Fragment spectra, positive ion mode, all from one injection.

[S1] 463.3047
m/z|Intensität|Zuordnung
55.0550|0.276|C4H7+
57.0342|0.121|C3H5O+
67.0549|0.834|C5H7+
69.0706|0.293|C5H9+
79.0549|0.674|C6H7+
81.0704|0.949|C6H9+
83.0861|0.202|C6H11+
91.0547|0.863|C7H7+
93.0703|0.771|C7H9+
95.0497|0.134|C6H7O+
95.0859|0.491|C7H11+
97.0652|0.117|C6H9O+
105.0702|0.801|C8H9+
107.0859|0.358|C8H11+
109.1015|0.118|C8H13+
117.0701|0.392|C9H9+
119.0856|0.448|C9H11+
121.0647|0.121|C8H9O+
121.1012|0.277|C9H13+
129.0699|0.246|C10H9+
131.0856|0.624|C10H11+
133.1012|0.356|C10H13+
135.1169|0.111|C10H15+
143.0853|0.183|C11H11+
145.1011|0.352|C11H13+
149.1323|0.193|C11H17+
157.1013|0.171|C12H13+
159.1169|0.266|C12H15+
169.1012|0.115|C13H13+
171.1166|0.126|C13H15+
343.2618|0.212|C23H35O2+
353.2473|0.358|C24H33O2+
371.2575|0.498|C24H35O3+ (loss of C3H8O3)
389.2680|0.507|C24H37O4+ (loss of C3H6O2)
445.2947|1.000|C27H41O5+ (loss of H2O)
463.3057|0.559|precursor
Call: Ion formula C27H43O6+; adduct and structure open. Energy setting: 27.5.

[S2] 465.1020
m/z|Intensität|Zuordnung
61.0291|0.056|C2H5O2+
85.0289|0.057|C4H5O2+
91.0395|0.037|C3H7O3+
97.0288|0.033|C5H5O2+
137.0233|0.041|C7H5O3+
153.0181|0.043|C7H5O4+
229.0497|0.048|C13H9O4+
303.0494|1.000|C15H11O7+
304.0527|0.035|
Call: Level 2: Hyperoside | C21H20O12 | [M+H]+ | O=c1c(OC2OC(CO)C(O)C(O)C2O)c(-c2ccc(O)c(O)c2)oc2cc(O)cc(O)c12 Alternative with the same formula: Isoquercitroside (O=c1c(OC2OC(C(O)CO)C(O)C2O)c(-c2ccc(O)c(O)c2)oc2cc(O)cc(O)c12). Energy setting: 27.5.

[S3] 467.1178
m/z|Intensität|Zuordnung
70.0584|0.091|
85.0288|0.118|
121.0287|0.095|C7H5O2+
123.0441|1.000|C7H7O2+
135.0438|0.098|C8H7O2+
137.0598|0.073|
139.0389|0.096|C7H7O3+
165.0181|0.238|C8H5O4+
173.0228|0.123|
177.0181|0.169|C9H5O4+
183.0288|0.162|C8H7O5+
189.0186|0.077|
191.0333|0.134|C10H7O4+
195.0287|0.352|C9H7O5+
219.0284|0.141|C11H7O5+
231.0279|0.122|C12H7O5+
249.0393|0.135|C12H9O6+
255.0646|0.158|C15H11O4+
261.0391|0.089|C13H9O6+
271.0591|0.072|C15H11O5+
273.0746|0.091|
283.0602|0.187|C16H11O5+
299.0551|0.094|C16H11O6+
301.0699|0.238|C16H13O6+
311.0556|0.115|
317.0659|0.254|C16H13O7+
325.0696|0.197|C18H13O6+
329.0645|0.245|C17H13O7+
347.0763|0.193|C17H15O8+
353.0648|0.076|C19H13O7+
367.0817|0.095|C20H15O7+
371.0767|0.200|C19H15O8+ (loss of C2H8O4)
383.0762|0.164|C20H15O8+ (loss of CH8O4)
395.0776|0.084|
413.0850|0.108|C21H17O9+ (loss of 3 H2O)
431.0970|0.079|C21H19O10+ (loss of 2 H2O)
Call: [M+H]+, C21H22O12, O=C1c2c(cc(O)c(C3OC(CO)C(O)C(O)C3O)c2O)OC(c2ccc(O)c(O)c2)C1O, Ulmoside A [level 2] Could also be O=C1C(O)c2c(cc(O)c(C3OC(CO)C(O)C(O)C3O)c2O)OC1c1ccc(O)c(O)c1. Belongs to Phenylpropanoids and polyketides / Flavonoids. Energy setting: 27.5.

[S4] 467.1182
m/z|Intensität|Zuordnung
85.0289|0.129|C4H5O2+
171.0441|0.111|C11H7O2+
173.0594|0.119|C11H9O2+
197.0589|0.136|C13H9O2+
199.0389|0.142|C12H7O3+
199.0754|0.114|C13H11O2+
201.0543|0.162|C12H9O3+
209.0594|0.159|C14H9O2+
213.0545|0.157|C13H9O3+
217.0492|0.184|C12H9O4+
225.0546|0.163|C14H9O3+
227.0704|0.207|C14H11O3+
229.0494|0.326|C13H9O4+
237.0547|0.230|C15H9O3+
239.0702|0.120|C15H11O3+
241.0489|0.154|C14H9O4+
243.0646|0.145|C14H11O4+
251.0702|0.124|C16H11O3+
253.0499|0.256|C15H9O4+
255.0650|0.271|C15H11O4+
257.0436|0.136|C14H9O5+
258.0513|0.188|C14H10O5+•
265.0495|0.220|
271.0598|0.149|C15H11O5+
283.0601|0.253|C16H11O5+
301.0707|0.126|C16H13O6+
311.0548|0.110|
317.0655|0.428|C16H13O7+
329.0661|0.139|C17H13O7+
347.0758|1.000|C17H15O8+
371.0761|0.727|C19H15O8+ (loss of C2H8O4)
401.0864|0.794|C20H17O9+ (loss of CH6O3)
413.0870|0.398|C21H17O9+ (loss of 3 H2O)
431.0977|0.295|C21H19O10+ (loss of 2 H2O)
449.1079|0.198|C21H21O11+ (loss of H2O)
467.1188|0.394|precursor
Call: Ion C21H23O12+, likely [M+H]+ of C21H22O12; structure open. Energy setting: 27.5.

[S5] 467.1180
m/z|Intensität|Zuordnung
171.0442|0.145|C11H7O2+
173.0594|0.121|C11H9O2+
181.0646|0.109|C13H9O+
197.0594|0.132|C13H9O2+
199.0392|0.114|C12H7O3+
199.0755|0.112|C13H11O2+
201.0543|0.151|C12H9O3+
209.0601|0.124|C14H9O2+
213.0543|0.150|C13H9O3+
217.0499|0.146|C12H9O4+
225.0544|0.173|C14H9O3+
227.0697|0.177|C14H11O3+
229.0493|0.272|C13H9O4+
237.0542|0.274|C15H9O3+
239.0701|0.110|C15H11O3+
241.0495|0.154|C14H9O4+
243.0647|0.157|C14H11O4+
251.0706|0.120|C16H11O3+
253.0496|0.264|C15H9O4+
255.0647|0.315|C15H11O4+
257.0441|0.161|C14H9O5+
258.0523|0.150|C14H10O5+•
265.0494|0.175|
271.0598|0.143|C15H11O5+
279.0642|0.109|
283.0601|0.200|C16H11O5+
311.0550|0.118|
317.0652|0.448|C16H13O7+
329.0654|0.125|C17H13O7+
347.0759|1.000|C17H15O8+
371.0758|0.672|C19H15O8+ (loss of C2H8O4)
401.0862|0.822|C20H17O9+ (loss of CH6O3)
413.0866|0.363|C21H17O9+ (loss of 3 H2O)
431.0964|0.351|C21H19O10+ (loss of 2 H2O)
449.1077|0.201|C21H21O11+ (loss of H2O)
467.1185|0.492|precursor
Call: Ion C21H23O12+, likely [M+H]+ of C21H22O12; structure open. Energy setting: 27.5.

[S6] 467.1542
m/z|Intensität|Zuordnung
122.0363|0.066|
137.0596|1.000|C8H9O2+
149.0596|0.157|C9H9O2+
177.0545|0.296|C10H9O3+
311.0907|0.054|
Call: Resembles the [M+H]+ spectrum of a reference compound (O=C(c1ccc(O)c(C2OC(CO)C(O)C(O)C2O)c1O)C(O)Cc1ccc(O)c(O)c1, m/z 453.1391); the precursor differs by +CH2. Ion C22H27O11+, neutral C22H26O11. Suggests one more CH2 (methylated form or homolog). The link is tentative. Energy setting: 27.5.

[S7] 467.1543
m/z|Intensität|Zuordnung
68.9978|0.095|C3HO2+
69.0343|0.032|
81.0340|0.033|
81.0705|0.106|C6H9+
85.0290|0.077|C4H5O2+
93.0702|0.040|C7H9+
95.0496|0.062|C6H7O+
97.0288|0.041|C5H5O2+
103.0545|0.051|C8H7+
107.0494|0.090|C7H7O+
111.0442|0.043|C6H7O2+
121.0649|0.135|C8H9O+
123.0442|0.379|C7H7O2+
127.0390|0.044|C6H7O3+
135.0439|0.123|C8H7O2+
137.0233|0.066|C7H5O3+
137.0596|0.163|C8H9O2+
139.0389|0.083|C7H7O3+
147.0442|0.062|C9H7O2+
149.0596|1.000|C9H9O2+
153.0544|0.190|C8H9O3+
165.0550|0.045|C9H9O3+
177.0546|0.073|C10H9O3+
259.0594|0.046|C14H11O5+
287.0908|0.064|C16H15O5+
303.0497|0.311|C15H11O7+
305.1020|0.290|C16H17O6+
407.0760|0.100|
449.0850|0.046|
449.1813|0.043|
Call: Ion C22H27O11+, likely [M+H]+ of C22H26O11; structure open. Energy setting: 27.5.

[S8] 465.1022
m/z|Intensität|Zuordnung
61.0292|0.058|C2H5O2+
85.0289|0.047|C4H5O2+
91.0394|0.039|C3H7O3+
137.0233|0.043|C7H5O3+
153.0182|0.047|C7H5O4+
229.0489|0.047|C13H9O4+
303.0495|1.000|C15H11O7+
304.0536|0.053|
Call: Level 2: Hyperoside | C21H20O12 | [M+H]+ | O=c1c(OC2OC(CO)C(O)C(O)C2O)c(-c2ccc(O)c(O)c2)oc2cc(O)cc(O)c12 Alternative with the same formula: Isoquercitroside (O=c1c(OC2OC(C(O)CO)C(O)C2O)c(-c2ccc(O)c(O)c2)oc2cc(O)cc(O)c12). (Flavonoids). Energy setting: 27.5.

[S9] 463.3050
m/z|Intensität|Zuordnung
55.0550|0.328|C4H7+
57.0343|0.139|C3H5O+
67.0549|0.937|C5H7+
69.0706|0.380|C5H9+
79.0549|0.654|C6H7+
81.0705|1.000|C6H9+
83.0862|0.202|C6H11+
91.0547|0.729|C7H7+
93.0704|0.738|C7H9+
95.0496|0.189|C6H7O+
95.0859|0.518|C7H11+
97.0652|0.118|C6H9O+
105.0701|0.702|C8H9+
107.0858|0.375|C8H11+
109.1015|0.223|C8H13+
117.0700|0.353|C9H9+
119.0856|0.372|C9H11+
121.0655|0.138|C8H9O+
121.1012|0.303|C9H13+
129.0700|0.252|C10H9+
131.0855|0.589|C10H11+
133.1010|0.288|C10H13+
135.1166|0.172|C10H15+
143.0856|0.215|C11H11+
145.1012|0.314|C11H13+
149.1322|0.202|C11H17+
155.0854|0.111|C12H11+
157.1013|0.182|C12H13+
159.1166|0.316|C12H15+
171.1172|0.160|C13H15+
343.2619|0.217|C23H35O2+
353.2464|0.407|C24H33O2+
371.2572|0.418|C24H35O3+ (loss of C3H8O3)
389.2677|0.379|C24H37O4+ (loss of C3H6O2)
445.2944|0.808|C27H41O5+ (loss of H2O)
463.3057|0.557|precursor
Call: Ion formula C27H43O6+; adduct and structure open. Energy setting: 27.5.

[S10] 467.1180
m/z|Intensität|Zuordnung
68.9977|0.057|
85.0288|0.097|
121.0287|0.115|C7H5O2+
123.0442|1.000|C7H7O2+
135.0438|0.071|C8H7O2+
139.0391|0.099|C7H7O3+
163.0387|0.088|C9H7O3+
165.0180|0.247|C8H5O4+
173.0229|0.125|
177.0181|0.155|C9H5O4+
183.0284|0.141|C8H7O5+
189.0181|0.071|
191.0333|0.117|C10H7O4+
195.0288|0.289|C9H7O5+
219.0283|0.155|C11H7O5+
231.0287|0.150|C12H7O5+
233.0433|0.069|
249.0385|0.128|C12H9O6+
255.0654|0.121|C15H11O4+
261.0381|0.062|
273.0757|0.104|C15H13O5+
283.0591|0.138|C16H11O5+
297.0756|0.061|C17H13O5+
299.0546|0.076|C16H11O6+
301.0700|0.243|C16H13O6+
311.0546|0.119|
317.0652|0.271|C16H13O7+
325.0702|0.161|C18H13O6+
329.0654|0.270|C17H13O7+
347.0755|0.216|C17H15O8+
367.0809|0.088|C20H15O7+
371.0762|0.204|C19H15O8+ (loss of C2H8O4)
383.0752|0.213|C20H15O8+ (loss of CH8O4)
395.0753|0.074|C21H15O8+ (loss of H8O4)
413.0858|0.063|C21H17O9+ (loss of 3 H2O)
431.0967|0.079|C21H19O10+ (loss of 2 H2O)
Call: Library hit: Ulmoside A; C21H22O12; [M+H]+; O=C1c2c(cc(O)c(C3OC(CO)C(O)C(O)C3O)c2O)OC(c2ccc(O)c(O)c2)C1O. The spectrum does not separate it from O=C1C(O)c2c(cc(O)c(C3OC(CO)C(O)C(O)C3O)c2O)OC1c1ccc(O)c(O)c1. Belongs to Phenylpropanoids and polyketides > Flavonoids. Energy setting: 27.5.

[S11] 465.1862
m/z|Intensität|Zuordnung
61.0291|0.047|C2H5O2+
85.0290|0.095|C4H5O2+
97.0288|0.047|C5H5O2+
137.0234|0.080|C7H5O3+
148.0751|0.077|C9H10NO+
153.0184|0.055|C7H5O4+
199.0876|0.048|
201.1019|0.067|C12H13N2O+
213.1024|0.071|C13H13N2O+
215.1171|0.076|C13H15N2O+
225.1020|0.045|C14H13N2O+
227.1174|0.075|C14H15N2O+
229.0502|0.051|C13H9O4+
239.1180|0.051|C15H15N2O+
241.0972|0.054|C14H13N2O2+
242.1046|0.047|
255.1121|0.160|C15H15N2O2+
257.1282|0.044|C15H17N2O2+
269.1285|0.076|C16H17N2O2+
287.1371|0.074|
297.1230|0.095|C17H17N2O3+
299.1386|0.206|C17H19N2O3+
302.1260|0.045|
303.0493|0.980|C15H11O7+
303.1320|0.046|
315.1333|0.575|C17H19N2O4+
316.1404|0.300|
317.1480|0.043|
345.1450|0.049|C18H21N2O5+
375.1561|0.090|C19H23N2O6+ (loss of C3H6O3)
387.1560|0.060|C20H23N2O6+ (loss of C2H6O3)
399.1548|0.209|C21H23N2O6+ (loss of CH6O3)
411.1554|0.092|C22H23N2O6+ (loss of 3 H2O)
429.1649|0.323|C22H25N2O7+ (loss of 2 H2O)
447.1755|0.825|C22H27N2O8+ (loss of H2O)
465.1864|1.000|precursor
Call: Tentative composition C22H29N2O9+. Energy setting: 27.5.

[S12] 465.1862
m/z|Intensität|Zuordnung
69.0342|0.050|C4H5O+
148.0753|0.066|C9H10NO+
174.0788|0.045|
199.0868|0.044|C12H11N2O+
201.1021|0.070|C12H13N2O+
213.1019|0.077|C13H13N2O+
214.1096|0.052|
215.1175|0.096|C13H15N2O+
227.1171|0.085|C14H15N2O+
229.0964|0.056|C13H13N2O2+
239.1171|0.056|C15H15N2O+
241.0970|0.061|C14H13N2O2+
243.1129|0.053|C14H15N2O2+
255.1121|0.167|C15H15N2O2+
257.1283|0.052|C15H17N2O2+
269.1282|0.088|C16H17N2O2+
273.1235|0.050|C15H17N2O3+
275.1392|0.043|C15H19N2O3+
281.1268|0.060|
287.1381|0.059|C16H19N2O3+
297.1232|0.095|C17H17N2O3+
299.1389|0.199|C17H19N2O3+
301.1191|0.043|C16H17N2O4+
302.1255|0.050|
303.0499|0.170|C15H11O7+
303.1328|0.066|C16H19N2O4+
315.1334|0.389|C17H19N2O4+
316.1407|0.248|C17H20N2O4+•
317.1479|0.049|
343.1279|0.064|C18H19N2O5+
375.1547|0.153|C19H23N2O6+ (loss of C3H6O3)
399.1552|0.155|C21H23N2O6+ (loss of CH6O3)
411.1555|0.141|C22H23N2O6+ (loss of 3 H2O)
429.1653|0.439|C22H25N2O7+ (loss of 2 H2O)
447.1759|0.921|C22H27N2O8+ (loss of H2O)
465.1866|1.000|precursor
Call: Tentative composition C22H29N2O9+. Energy setting: 27.5.
